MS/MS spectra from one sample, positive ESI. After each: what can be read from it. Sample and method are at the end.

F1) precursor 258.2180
mz:97.074 ab:26, mz:100.076 ab:719 C5H10NO+ loss of C8H18N2O, mz:114.091 ab:61 C6H12NO+ loss of C7H16N2O, mz:128.107 ab:684 C7H14NO+ loss of C6H14N2O, mz:142.123 ab:123 C8H16NO+ loss of C5H12N2O, mz:241.190 ab:37, mz:258.218 ab:999 precursor
-> Ion C13H28N3O2+, likely [M+H]+ of C13H27N3O2; structure open. Retention time: 28 s.
Possible structures for C13H27N3O2 [M+H]+ (probability): 12% CCCC(=O)NCCCCNCCCNC(C)=O (in silico); 7% CCCC(=O)NCCCNCCCCNC(C)=O (in silico); 81% something else

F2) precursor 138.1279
mz:55.935 ab:89, mz:58.065 ab:8, mz:72.938 ab:10, mz:79.054 ab:9, mz:81.070 ab:9, mz:82.065 ab:21 C5H8N+ loss of C4H8, mz:88.969 ab:25, mz:90.948 ab:14, mz:93.070 ab:39 C7H9+ loss of C2H7N, mz:96.044 ab:9, mz:96.081 ab:33 C6H10N+ loss of C3H6, mz:105.070 ab:12, mz:110.097 ab:11 C7H12N+ loss of C2H4, mz:113.964 ab:24, mz:121.065 ab:86, mz:121.101 ab:266, mz:128.951 ab:98, mz:131.975 ab:11, mz:138.128 ab:999 precursor
-> Ion formula C9H16N+; adduct and structure open. Retention time: 28 s.

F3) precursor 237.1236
mz:75.092 ab:142 C3H11N2+ loss of C9H6O3, mz:100.076 ab:170 C5H10NO+ loss of C7H7NO2, mz:121.028 ab:270 C7H5O2+ loss of C5H12N2O, mz:163.039 ab:178 C9H7O3+ loss of C3H10N2, mz:220.097 ab:999 C12H14NO3+ loss of NH3, mz:237.123 ab:110 precursor
-> Ion C12H17N2O3+, likely [M+H]+ of C12H16N2O3; structure open. Retention time: 29 s.
Possible structures for C12H16N2O3 [M+H]+ (probability): 12% N-(3-aminopropyl)-3-(3,4-dihydroxyphenyl)prop-2-enamide, NCCCNC(=O)C=Cc1ccc(O)c(O)c1 (in silico); 88% something else

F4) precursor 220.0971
mz:71.037 ab:71, mz:90.055 ab:670 C3H8NO2+ loss of C9H6O, mz:100.076 ab:327 C5H10NO+ loss of C7H4O2, mz:116.034 ab:112 C4H6NO3+ loss of C8H8, mz:121.028 ab:742 C7H5O2+ loss of C5H9NO, mz:163.039 ab:224 C9H7O3+ loss of C3H7N, mz:184.097 ab:93, mz:202.107 ab:190, mz:202.143 ab:110, mz:220.098 ab:999 precursor
-> Ion formula C12H14NO3+; adduct and structure open. Retention time: 29 s.

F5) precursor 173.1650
mz:69.932 ab:38, mz:71.050 ab:115 C4H7O+ loss of C5H14N2, mz:86.097 ab:999 C5H12N+ loss of C4H9NO, mz:98.984 ab:178, mz:100.076 ab:124 C5H10NO+ loss of C4H11N, mz:103.123 ab:94 C5H15N2+ loss of C4H6O, mz:108.967 ab:34, mz:122.019 ab:156, mz:128.107 ab:50 C7H14NO+ loss of C2H7N, mz:150.014 ab:205, mz:154.941 ab:48, mz:156.138 ab:390 C9H18NO+ loss of NH3, mz:173.165 ab:474 precursor
-> Ion C9H21N2O+, likely [M+H]+ of C9H20N2O; structure open. Likely class: Carboximidic acids and derivatives. Retention time: 31 s.
Possible structures for C9H20N2O [M+H]+ (probability): 11% N-(5-aminopentyl)butanamide, CCCC(=O)NCCCCCN (in silico); 5% N-(5-aminopentyl)-2-methylpropanamide, CC(C)C(=O)NCCCCCN; 84% something else

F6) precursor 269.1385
mz:55.018 ab:288 C3H3O+, mz:69.034 ab:171 C4H5O+, mz:71.049 ab:165 C4H7O+ loss of C10H14O4, mz:73.029 ab:138 C3H5O2+ loss of C11H16O3, mz:79.054 ab:183 C6H7+ loss of C8H14O5, mz:81.070 ab:332 C6H9+ loss of C8H12O5, mz:93.070 ab:144 C7H9+ loss of C7H12O5, mz:95.049 ab:257 C6H7O+ loss of C8H14O4, mz:99.044 ab:158 C5H7O2+ loss of C9H14O3, mz:105.070 ab:98 C8H9+ loss of C6H12O5, mz:109.065 ab:999 C7H9O+ loss of C7H12O4, mz:111.044 ab:488 C6H7O2+ loss of C8H14O3, mz:121.065 ab:106 C8H9O+ loss of C6H12O4, mz:125.060 ab:193 C7H9O2+ loss of C7H12O3, mz:127.076 ab:126 C7H11O2+ loss of C7H10O3, mz:131.049 ab:112 C9H7O+ loss of C5H14O4, mz:137.060 ab:734 C8H9O2+ loss of C6H12O3, mz:147.080 ab:329 C10H11O+ loss of C4H10O4, mz:153.091 ab:187 C9H13O2+ loss of C5H8O3, mz:155.070 ab:211 C8H11O3+ loss of C6H10O2, mz:173.060 ab:115 C11H9O2+ loss of C3H12O3, mz:177.090 ab:102 C11H13O2+ loss of C3H8O3, mz:189.091 ab:132 C12H13O2+ loss of C2H8O3, mz:207.101 ab:664 C12H15O3+ loss of C2H6O2, mz:225.113 ab:142 C12H17O4+ loss of C2H4O, mz:233.117 ab:155 C14H17O3+ loss of 2 H2O, mz:251.129 ab:240 C14H19O4+ loss of H2O, mz:269.139 ab:150 precursor
-> Ion formula C14H21O5+; adduct and structure open. Retention time: 62 s.

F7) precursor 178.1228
mz:56.932 ab:37, mz:58.066 ab:162 C3H8N+ loss of C8H8O, mz:76.075 ab:47 C3H10NO+ loss of C8H6, mz:91.054 ab:175 C7H7+ loss of C4H9NO, mz:96.041 ab:51, mz:119.049 ab:500 C8H7O+ loss of C3H9N, mz:178.123 ab:999 precursor
-> Ion formula C11H16NO+; adduct and structure open. Retention time: 62 s.
Possible structures for C11H16NO [M]+ (probability): 34% (3-formylphenyl)methyl-trimethylazanium, C[N+](C)(C)Cc1cccc(C=O)c1; 27% (2-formylphenyl)methyl-trimethylazanium, C[N+](C)(C)Cc1ccccc1C=O; 16% trimethyl(phenacyl)azanium, C[N+](C)(C)CC(=O)c1ccccc1; 4% (4-formylphenyl)methyl-trimethylazanium, C[N+](C)(C)Cc1ccc(C=O)cc1; 19% something else

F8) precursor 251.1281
mz:55.018 ab:511 C3H3O+ loss of C11H16O3, mz:69.008 ab:79, mz:69.034 ab:223 C4H5O+ loss of C10H14O3, mz:79.054 ab:211 C6H7+ loss of C8H12O4, mz:81.070 ab:332 C6H9+ loss of C8H10O4, mz:85.028 ab:68 C4H5O2+ loss of C10H14O2, mz:91.055 ab:98 C7H7+ loss of C7H12O4, mz:93.070 ab:77 C7H9+ loss of C7H10O4, mz:95.049 ab:101 C6H7O+ loss of C8H12O3, mz:99.044 ab:187 C5H7O2+ loss of C9H12O2, mz:105.070 ab:74 C8H9+ loss of C6H10O4, mz:109.065 ab:999 C7H9O+ loss of C7H10O3, mz:111.044 ab:412 C6H7O2+ loss of C8H12O2, mz:119.050 ab:89 C8H7O+ loss of C6H12O3, mz:121.065 ab:86 C8H9O+ loss of C6H10O3, mz:125.060 ab:106 C7H9O2+ loss of C7H10O2, mz:129.070 ab:75 C10H9+ loss of C4H10O4, mz:137.060 ab:797 C8H9O2+ loss of C6H10O2, mz:145.065 ab:96 C10H9O+ loss of C4H10O3, mz:147.081 ab:289 C10H11O+ loss of C4H8O3, mz:149.060 ab:115 C9H9O2+ loss of C5H10O2, mz:153.091 ab:170 C9H13O2+ loss of C5H6O2, mz:163.076 ab:142 C10H11O2+ loss of C4H8O2, mz:181.086 ab:91 C10H13O3+ loss of C4H6O, mz:189.089 ab:81, mz:207.101 ab:616 C12H15O3+ loss of C2H4O, mz:233.118 ab:333 C14H17O3+ loss of H2O, mz:251.128 ab:290 precursor
-> Ion formula C14H19O4+; adduct and structure open. Retention time: 64 s.

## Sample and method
Source given for the study: environmental samples
MS platform: Q Exactive
This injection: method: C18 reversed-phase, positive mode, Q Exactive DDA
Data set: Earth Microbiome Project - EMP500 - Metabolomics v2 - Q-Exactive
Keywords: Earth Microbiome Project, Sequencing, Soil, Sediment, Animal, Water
